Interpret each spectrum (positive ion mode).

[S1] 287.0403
Top (over 60%)	154.0741
High (25 to 60%)	241.0375
Mid (5 to 25%)	115.0100,125.0565,151.0298,157.0780,214.0785,229.0829,240.9868 [C7H5F3O4P+ loss of CH6N2],243.0376,259.0432 [C7H11F3N2O3P+ loss of CO],269.1584,270.1692
Low (up to 5%)	283.0096
Annotation: Formula only (level 4): ion C8H11F3N2O4P+; adduct uncertain. Retention 1.1 min.

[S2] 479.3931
Top (over 60%)	133.0861,479.3978 [C26H55O7+ (precursor)]
High (25 to 60%)	89.0599,177.1135,283.1743 [C12H27O7+ loss of C14H28],285.2787 [C18H37O2+ loss of C8H18O5]
Mid (5 to 25%)	97.1028 [C7H13+],113.1302,117.0900 [C6H13O2+],155.1802 [C11H23+],161.1141,195.1227 [C8H19O5+],221.1417,277.9552
Annotation: C26H55O7+; most likely C26H54O7 as [M+H]+. No structure assigned. Class: Organooxygen compounds. Retention 7.3 min.
Ranked candidates for C26H54O7 [M+H]+: 3,6,9,12,15,18-Hexaoxadotriacontan-1-ol, CCCCCCCCCCCCCCOCCOCCOCCOCCOCCOCCO (47%) | other (53%)

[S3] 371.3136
Top (over 60%)	213.1861 [C13H25O2+ loss of C9H18O2]
High (25 to 60%)	297.2791 [C19H37O2+ loss of C3H6O2]
Mid (5 to 25%)	101.0616 [C5H9O2+],159.1386 [C9H19O2+],189.1275 [C13H17O+ loss of C9H26O3],214.1907,235.1284
Low (up to 5%)	97.1030 [C7H13+],213.0875,237.2157,334.8588,355.0322,369.4209
Annotation: C22H43O4+; most likely C22H42O4 as [M+H]+. No structure assigned. Class: Fatty Acyls. Retention 8.2 min.
Ranked candidates for C22H42O4 [M+H]+: 3-nonanoyloxybutyl nonanoate, CCCCCCCCC(=O)OCCC(C)OC(=O)CCCCCCCC (13%) | other (87%)

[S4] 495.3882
Top (over 60%)	133.0868 [C6H13O3+],495.3895 [C26H55O8+ (precursor)]
High (25 to 60%)	89.0610 [C4H9O2+],257.2469 [C16H33O2+],301.2788,327.2010 [C14H31O8+ loss of C12H24]
Mid (5 to 25%)	177.1127 [C8H17O4+],213.2255,221.1360 [C10H21O5+],283.1718,283.2604,302.2794,328.2037,451.3610 [C24H51O7+ loss of C2H4O]
Annotation: C26H55O8+; most likely C26H54O8 as [M+H]+. No structure assigned. Class: Organooxygen compounds. Retention 6.6 min.
Ranked candidates for C26H54O8 [M+H]+: Dodecylheptaglycol, CCCCCCCCCCCCOCCOCCOCCOCCOCCOCCOCCO (48%) | other (52%)

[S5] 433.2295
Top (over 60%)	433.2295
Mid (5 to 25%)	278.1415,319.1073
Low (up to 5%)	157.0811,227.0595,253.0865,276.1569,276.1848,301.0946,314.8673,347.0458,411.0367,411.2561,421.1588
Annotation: C21H34N2NaO6+; most likely C21H34N2O6 as [M+Na]+. No structure assigned. Class: Carboxylic acids and derivatives. This ion alone may not settle the call. Retention 3.0 min.

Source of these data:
Organism or sample type: Homo sapiens
MS platform: maXis
Preparation in this study: Skin swabbed with moist swab (50% ethanol), extracted in ethanol-water 1:1, internal standards sulfadimethoxine and sulfachloropyridazine; reverse phase C18, ESI positive, maXis QTOF.
Extract: ethanol-water 1:1
Material: facial skin swab
Clinical group: healthy
Method: C18 reverse phase, ESI positive, maXis
Project: Shiseido skin samples
